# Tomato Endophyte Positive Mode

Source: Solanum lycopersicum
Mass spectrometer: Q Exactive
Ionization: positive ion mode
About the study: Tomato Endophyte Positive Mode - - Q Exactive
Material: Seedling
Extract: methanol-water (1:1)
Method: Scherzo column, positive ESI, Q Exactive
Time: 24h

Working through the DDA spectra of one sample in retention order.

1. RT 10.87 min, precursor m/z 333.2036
main peaks [>20%]:
91.054 [C7H7+]; 240.269
other peaks [<20%]:
92.058; 119.086 [C9H11+]; 241.272; 333.204 [C18H30NaO4+ (precursor)]
Best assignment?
Ion C18H30NaO4+, likely [M+Na]+ of C18H30O4; structure open. Estimated probability 0.98.

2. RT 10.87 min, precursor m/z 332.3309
main peaks [>20%]:
91.054 [C7H7+]; 240.269 [C16H34N+]; 332.331 [C23H42N+ (precursor)]
other peaks [<20%]:
119.086 [C9H11+]
What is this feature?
Benzyl-dimethyl-tetradecylammonium, CCCCCCCCCCCCCC[N+](C)(C)Cc1ccccc1 or a close isomer (C23H42N, [M]+). Likely class: Benzene and substituted derivatives. Estimated probability 0.99.
Ranked candidates for C23H42N [M]+: Benzyl-dimethyl-tetradecylammonium, CCCCCCCCCCCCCC[N+](C)(C)Cc1ccccc1 99% | something else 1%

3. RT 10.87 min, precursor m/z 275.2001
main peaks [>20%]:
91.054 [C7H7+]; 105.070 [C8H9+]; 119.086 [C9H11+]; 133.101 [C10H13+]; 147.117 [C11H15+]; 275.200 [C18H27O2+ (precursor)]
other peaks [<20%]:
79.054 [C6H7+]; 81.070 [C6H9+]; 93.070 [C7H9+]; 95.086 [C7H11+]; 107.086 [C8H11+]; 131.086 [C10H11+]; 145.101 [C11H13+]; 257.190 [C18H25O+]
Which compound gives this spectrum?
The ion is C18H27O2+. Likely class: Fatty Acyls. Estimated probability 1.00.

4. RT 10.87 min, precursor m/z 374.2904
main peaks [>20%]:
107.086 [C8H11+]; 109.101 [C8H13+]; 125.096 [C8H13O+]; 133.065 [C9H9O+]; 155.107 [C9H15O2+]; 173.118 [C9H17O3+]; 201.148 [C11H21O3+]; 275.201 [C18H27O2+]
other peaks [<20%]:
79.055 [C6H7+]; 81.070 [C6H9+]; 93.070 [C7H9+]; 97.101 [C7H13+]; 119.086 [C9H11+]; 217.144 [C11H21O4+]
Identity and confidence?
Ion C20H40NO5+, likely [M+NH4]+ of C20H36O5; structure open. Estimated probability 0.91.

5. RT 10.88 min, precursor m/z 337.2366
main peaks [>20%]:
79.054 [C6H7+]; 81.070 [C6H9+]; 93.070 [C7H9+]; 95.086 [C7H11+]; 97.101 [C7H13+]; 105.070 [C8H9+]; 107.086 [C8H11+]; 109.065 [C7H9O+]; 121.101 [C9H13+]; 135.080 [C9H11O+]; 273.185; 291.195; 319.226 [C20H31O3+]; 337.237 [C20H33O4+ (precursor)]
Best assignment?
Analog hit: FA 18:3;O2 | [M+H-H2O]+ | delta +44.0262 | +C2H4O. Ion formula C20H33O4+. Treat the relationship as a lead only.

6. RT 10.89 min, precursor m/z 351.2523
main peaks [>20%]:
79.054 [C6H7+]; 81.070 [C6H9+]; 93.070 [C7H9+]; 95.086 [C7H11+]; 99.080 [C6H11O+]; 107.086 [C8H11+]; 109.065 [C7H9O+]; 287.164; 351.254 [C21H35O4+ (precursor)]
other peaks [<20%]:
119.086 [C9H11+]; 121.101 [C9H13+]; 135.080 [C9H11O+]; 135.117 [C10H15+]; 273.184 [C18H25O2+]
Which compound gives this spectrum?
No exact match. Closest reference: 5-(1,2,4a,5-tetramethyl-7-oxo-3,4,8,8a-tetrahydro-2H-naphthalen-1-yl)-3-methylpentanoic acid, CC1=CC(=O)CC2C1(C)CCC(C)C2(C)CCC(C)CC(=O)O ([M+H]+ 321.2424), shifted by +30.0106 (+CH2O). So [M+H]+ of C21H34O4. The link is tentative.

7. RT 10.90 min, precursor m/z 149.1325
main peaks [>20%]:
79.054 [C6H7+]; 81.070 [C6H9+]; 93.070 [C7H9+]; 107.086 [C8H11+]; 121.029; 121.101 [C9H13+]; 149.133 [C11H17+ (precursor)]
other peaks [<20%]:
83.086 [C6H11+]; 91.054 [C7H7+]; 93.034; 95.086 [C7H11+]; 105.070 [C8H9+]; 107.049; 121.039
Annotation?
The ion is C11H17+. Estimated probability 1.00.

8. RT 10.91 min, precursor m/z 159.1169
main peaks [>20%]:
117.070 [C9H9+]; 131.086 [C10H11+]; 159.117 [C12H15+ (precursor)]
other peaks [<20%]:
79.054 [C6H7+]; 81.070 [C6H9+]; 91.054 [C7H7+]; 93.070 [C7H9+]; 105.070 [C8H9+]; 115.054; 119.086; 129.070 [C10H9+]; 130.078; 144.094; 157.102
Annotation?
The ion is C12H15+. Estimated probability 1.00.

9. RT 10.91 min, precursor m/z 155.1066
main peaks [>20%]:
72.937; 81.070 [C6H9+]; 83.086 [C6H11+]; 95.086 [C7H11+]; 109.101 [C8H13+]; 113.964; 131.974
other peaks [<20%]:
71.049 [C4H7O+]; 79.054 [C6H7+]; 90.948; 91.054 [C7H7+]; 93.070 [C7H9+]; 111.080 [C7H11O+]; 119.086 [C9H11+]
Best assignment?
Ion C9H15O2+, likely [M+H]+ of C9H14O2; structure open. Estimated probability 0.92.

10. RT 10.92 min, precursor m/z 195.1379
main peaks [>20%]:
79.054 [C6H7+]; 81.070 [C6H9+]; 91.054 [C7H7+]; 93.070 [C7H9+]; 95.086 [C7H11+]; 107.086 [C8H11+]; 133.101 [C10H13+]; 135.117 [C10H15+]; 149.133 [C11H17+]; 159.117 [C12H15+]; 195.138 [C12H19O2+ (precursor)]
other peaks [<20%]:
121.101 [C9H13+]; 131.086 [C10H11+]; 177.128 [C12H17O+]
Which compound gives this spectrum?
The ion is C12H19O2+. May be an in-source fragment. Estimated probability 1.00.

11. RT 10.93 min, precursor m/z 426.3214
main peaks [>20%]:
380.316 [C23H42NO3+]; 426.322 [C24H44NO5+ (precursor)]
other peaks [<20%]:
81.070 [C6H9+]; 86.097 [C5H12N+]; 93.070 [C7H9+]; 95.086 [C7H11+]; 97.101 [C7H13+]; 109.101 [C8H13+]; 194.118 [C11H16NO2+]; 250.180 [C15H24NO2+]; 268.190 [C15H26NO3+]; 294.242 [C18H32NO2+]; 362.306 [C23H40NO2+]; 408.311 [C24H42NO4+]
What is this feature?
Ion C24H44NO5+, likely [M+H]+ of C24H43NO5; structure open. Estimated probability 0.90.

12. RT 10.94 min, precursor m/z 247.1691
main peaks [>20%]:
85.065 [C5H9O+]; 97.028 [C5H5O2+]
other peaks [<20%]:
91.054; 105.070; 107.086; 119.086; 127.039; 131.086; 133.101; 145.101 [C11H13+]; 181.086; 201.164 [C15H21+]; 229.159; 247.169 [C16H23O2+ (precursor)]
Identity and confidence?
The ion is C16H23O2+. Estimated probability 1.00.

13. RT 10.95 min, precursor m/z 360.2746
main peaks [>20%]:
119.086 [C9H11+]
other peaks [<20%]:
91.054 [C7H7+]; 117.070 [C9H9+]; 240.269 [C16H34N+]
Annotation?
Ion formula probably C19H38NO5+. Estimated probability 0.66.

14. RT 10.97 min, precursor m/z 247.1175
main peaks [>20%]:
85.065 [C5H9O+]; 97.028 [C5H5O2+]
other peaks [<20%]:
99.044; 127.039 [C6H7O3+]; 181.086 [C10H13O3+]; 247.117 [C11H19O6+ (precursor)]
Which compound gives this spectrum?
The ion is C11H19O6+. Estimated probability 0.99.

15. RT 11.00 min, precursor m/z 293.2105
main peaks [>20%]:
79.054 [C6H7+]; 81.070 [C6H9+]; 91.054 [C7H7+]; 93.070 [C7H9+]; 95.049 [C6H7O+]; 95.086 [C7H11+]; 105.070 [C8H9+]; 107.086 [C8H11+]; 119.086 [C9H11+]; 131.086 [C10H11+]; 133.101 [C10H13+]; 151.112 [C10H15O+]; 275.200 [C18H27O2+]; 293.211 [C18H29O3+ (precursor)]
What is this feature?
The ion is C18H29O3+. Likely class: Fatty Acyls. Estimated probability 1.00.

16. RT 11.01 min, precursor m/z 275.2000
main peaks [>20%]:
91.054 [C7H7+]; 105.070 [C8H9+]; 119.086 [C9H11+]; 133.101 [C10H13+]; 145.101 [C11H13+]; 147.117 [C11H15+]; 275.200 [C18H27O2+ (precursor)]
other peaks [<20%]:
79.054 [C6H7+]; 81.070 [C6H9+]; 93.070 [C7H9+]; 107.086 [C8H11+]; 131.086 [C10H11+]; 159.117 [C12H15+]; 257.190 [C18H25O+]
Annotation?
The ion is C18H27O2+. Likely class: Fatty Acyls. Estimated probability 1.00.

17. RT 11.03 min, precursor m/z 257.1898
main peaks [>20%]:
117.070 [C9H9+]; 129.070 [C10H9+]; 131.086 [C10H11+]; 143.086 [C11H11+]; 145.101 [C11H13+]; 157.101 [C12H13+]; 159.117 [C12H15+]; 171.117 [C13H15+]; 183.117 [C14H15+]; 197.133 [C15H17+]; 239.180 [C18H23+]; 257.190 [C18H25O+ (precursor)]
other peaks [<20%]:
169.101 [C13H13+]; 173.133 [C13H17+]
What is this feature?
The ion is C18H25O+. Estimated probability 1.00.

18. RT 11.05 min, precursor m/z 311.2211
main peaks [>20%]:
71.086 [C5H11+]; 81.070 [C6H9+]; 93.070 [C7H9+]; 95.049 [C6H7O+]; 95.086 [C7H11+]; 99.080 [C6H11O+]; 109.101 [C8H13+]; 119.086 [C9H11+]; 133.101 [C10H13+]; 139.112 [C9H15O+]; 151.112 [C10H15O+]; 155.107 [C9H15O2+]; 275.200 [C18H27O2+]; 293.211 [C18H29O3+]
Identity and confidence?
The ion is C18H31O4+. Estimated probability 1.00.

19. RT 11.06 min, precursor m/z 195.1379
main peaks [>20%]:
79.054 [C6H7+]; 81.070 [C6H9+]; 83.049 [C5H7O+]; 91.054 [C7H7+]; 93.070 [C7H9+]; 95.086 [C7H11+]; 107.086 [C8H11+]; 133.101 [C10H13+]; 135.117 [C10H15+]; 149.133 [C11H17+]; 159.117 [C12H15+]; 195.138 [C12H19O2+ (precursor)]
other peaks [<20%]:
131.086 [C10H11+]; 177.128 [C12H17O+]
Which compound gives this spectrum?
The ion is C12H19O2+. May be an in-source fragment. Estimated probability 1.00.

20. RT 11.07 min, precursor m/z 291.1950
main peaks [>20%]:
81.034 [C5H5O+]; 93.070 [C7H9+]; 107.049 [C7H7O+]; 149.096 [C10H13O+]; 291.195 [C18H27O3+ (precursor)]
other peaks [<20%]:
79.054 [C6H7+]; 81.070 [C6H9+]; 91.054 [C7H7+]; 95.086 [C7H11+]; 97.065 [C6H9O+]; 105.070 [C8H9+]; 107.086 [C8H11+]; 179.107; 273.185 [C18H25O2+]
Best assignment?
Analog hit: FA 18:3;O | [M+H-H2O]+ | delta +13.9793 | +O -H2. Ion formula C18H27O3+. Most simply CH2 oxidized to a carbonyl, position undetermined. The link is tentative.

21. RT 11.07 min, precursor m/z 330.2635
main peaks [>20%]:
83.086 [C6H11+]; 97.101 [C7H13+]; 125.096 [C8H13O+]; 189.112 [C9H17O4+]; 277.216 [C18H29O2+]
other peaks [<20%]:
79.055 [C6H7+]; 81.070 [C6H9+]; 93.070 [C7H9+]; 107.086 [C8H11+]; 135.081 [C9H11O+]; 153.091 [C9H13O2+]; 171.102 [C9H15O3+]; 259.205 [C18H27O+]; 295.226 [C18H31O3+]
Which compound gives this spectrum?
The ion is C18H36NO4+. Likely class: Fatty Acyls. Estimated probability 1.00.

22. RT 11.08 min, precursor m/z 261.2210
main peaks [>20%]:
79.054 [C6H7+]; 81.070 [C6H9+]; 93.070 [C7H9+]; 95.086 [C7H11+]; 107.086 [C8H11+]; 121.101 [C9H13+]; 135.117 [C10H15+]; 149.133 [C11H17+]; 163.148 [C12H19+]; 243.211 [C18H27+]; 261.221 [C18H29O+ (precursor)]
other peaks [<20%]:
133.101 [C10H13+]; 145.101 [C11H13+]; 161.133 [C12H17+]
Annotation?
The ion is C18H29O+. Likely class: Fatty Acyls. Estimated probability 1.00.

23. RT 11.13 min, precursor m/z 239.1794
main peaks [>20%]:
169.101 [C13H13+]; 183.117 [C14H15+]; 197.133 [C15H17+]; 239.180 [C18H23+ (precursor)]
other peaks [<20%]:
81.070 [C6H9+]; 95.086 [C7H11+]; 119.086 [C9H11+]; 129.070 [C10H9+]; 133.101 [C10H13+]; 155.086 [C12H11+]; 157.101 [C12H13+]; 159.117 [C12H15+]; 171.117 [C13H15+]; 175.148 [C13H19+]
Annotation?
The ion is C18H23+. Estimated probability 0.96.

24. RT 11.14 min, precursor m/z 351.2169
main peaks [>20%]:
81.070 [C6H9+]; 137.060 [C8H9O2+]; 277.180 [C17H25O3+]
other peaks [<20%]:
79.054 [C6H7+]; 93.070 [C7H9+]; 95.086 [C7H11+]; 99.080 [C6H11O+]; 107.086 [C8H11+]; 109.065 [C7H9O+]; 111.044 [C6H7O2+]; 133.101 [C10H13+]; 135.117 [C10H15+]; 147.117 [C11H15+]; 295.190 [C17H27O4+]
Annotation?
The ion is C20H31O5+. Estimated probability 0.99.

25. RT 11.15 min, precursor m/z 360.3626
main peaks [>20%]:
119.086 [C9H11+]; 360.363 [C25H46N+ (precursor)]
other peaks [<20%]:
91.054 [C7H7+]; 117.070 [C9H9+]; 136.112; 240.269 [C16H34N+]
Which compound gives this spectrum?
The ion is C25H46N+. Likely class: Benzene and substituted derivatives. Estimated probability 1.00.

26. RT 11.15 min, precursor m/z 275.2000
main peaks [>20%]:
91.054 [C7H7+]; 105.070 [C8H9+]; 119.086 [C9H11+]; 133.101 [C10H13+]; 147.117 [C11H15+]; 275.200 [C18H27O2+ (precursor)]
other peaks [<20%]:
79.054 [C6H7+]; 81.070 [C6H9+]; 93.070 [C7H9+]; 95.086 [C7H11+]; 107.086 [C8H11+]; 131.086 [C10H11+]; 145.101 [C11H13+]; 159.117 [C12H15+]
Identity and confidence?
The ion is C18H27O2+. Likely class: Fatty Acyls. Estimated probability 1.00.

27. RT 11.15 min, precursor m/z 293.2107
main peaks [>20%]:
79.054 [C6H7+]; 81.070 [C6H9+]; 91.054 [C7H7+]; 93.070 [C7H9+]; 95.086 [C7H11+]; 97.101 [C7H13+]; 105.070 [C8H9+]; 107.086 [C8H11+]; 119.086 [C9H11+]; 131.086 [C10H11+]; 133.101 [C10H13+]; 151.112 [C10H15O+]; 275.200 [C18H27O2+]; 293.211 [C18H29O3+ (precursor)]
Identity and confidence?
The ion is C18H29O3+. Likely class: Fatty Acyls. Estimated probability 1.00.

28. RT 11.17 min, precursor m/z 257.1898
main peaks [>20%]:
121.101 [C9H13+]; 131.086 [C10H11+]; 145.101 [C11H13+]; 157.101 [C12H13+]; 159.117 [C12H15+]; 171.117 [C13H15+]; 173.133 [C13H17+]; 183.117 [C14H15+]; 199.148 [C15H19+]; 239.180 [C18H23+]; 257.190 [C18H25O+ (precursor)]
other peaks [<20%]:
119.086 [C9H11+]; 143.086 [C11H11+]; 197.133 [C15H17+]
Identity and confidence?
The ion is C18H25O+. Likely class: Prenol lipids. Estimated probability 1.00.

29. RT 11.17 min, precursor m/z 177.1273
main peaks [>20%]:
81.070 [C6H9+]; 91.054 [C7H7+]; 93.070 [C7H9+]; 131.086 [C10H11+]; 133.101 [C10H13+]; 159.117 [C12H15+]; 177.128 [C12H17O+ (precursor)]
other peaks [<20%]:
79.054 [C6H7+]; 105.070 [C8H9+]; 107.086 [C8H11+]; 117.070 [C9H9+]; 121.101 [C9H13+]; 135.117 [C10H15+]; 149.133 [C11H17+]
What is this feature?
The ion is C12H17O+. Estimated probability 1.00.

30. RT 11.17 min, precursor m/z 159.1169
main peaks [>20%]:
117.070 [C9H9+]; 131.086 [C10H11+]; 159.117 [C12H15+ (precursor)]
other peaks [<20%]:
79.054 [C6H7+]; 81.070 [C6H9+]; 91.054 [C7H7+]; 93.070 [C7H9+]; 105.070 [C8H9+]; 115.054; 119.086; 129.070 [C10H9+]; 130.078; 144.094; 157.101
Annotation?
The ion is C12H15+. Estimated probability 1.00.

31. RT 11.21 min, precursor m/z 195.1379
main peaks [>20%]:
79.054 [C6H7+]; 81.070 [C6H9+]; 91.054 [C7H7+]; 93.070 [C7H9+]; 95.086 [C7H11+]; 107.086 [C8H11+]; 133.101 [C10H13+]; 135.117 [C10H15+]; 149.133 [C11H17+]; 159.117 [C12H15+]; 195.138 [C12H19O2+ (precursor)]
other peaks [<20%]:
117.070 [C9H9+]; 131.086 [C10H11+]; 177.128 [C12H17O+]
Best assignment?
The ion is C12H19O2+. May be an in-source fragment. Estimated probability 1.00.

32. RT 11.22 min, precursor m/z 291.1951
main peaks [>20%]:
79.054 [C6H7+]; 81.070 [C6H9+]; 91.054 [C7H7+]; 93.070 [C7H9+]; 95.086 [C7H11+]; 105.070 [C8H9+]; 107.049 [C7H7O+]; 107.086 [C8H11+]; 119.086 [C9H11+]; 149.096 [C10H13O+]; 273.185 [C18H25O2+]; 291.195 [C18H27O3+ (precursor)]
other peaks [<20%]:
135.081 [C9H11O+]; 147.081 [C10H11O+]
Annotation?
The ion is C18H27O3+. Estimated probability 1.00.

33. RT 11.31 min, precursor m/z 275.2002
main peaks [>20%]:
91.054 [C7H7+]; 105.070 [C8H9+]; 119.086 [C9H11+]; 133.101 [C10H13+]; 147.117 [C11H15+]; 275.200 [C18H27O2+ (precursor)]
other peaks [<20%]:
81.070 [C6H9+]; 93.070 [C7H9+]; 95.086 [C7H11+]; 107.086 [C8H11+]; 131.086 [C10H11+]; 145.101 [C11H13+]; 159.117 [C12H15+]; 257.190 [C18H25O+]
Which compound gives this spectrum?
The ion is C18H27O2+. Likely class: Fatty Acyls. Estimated probability 1.00.
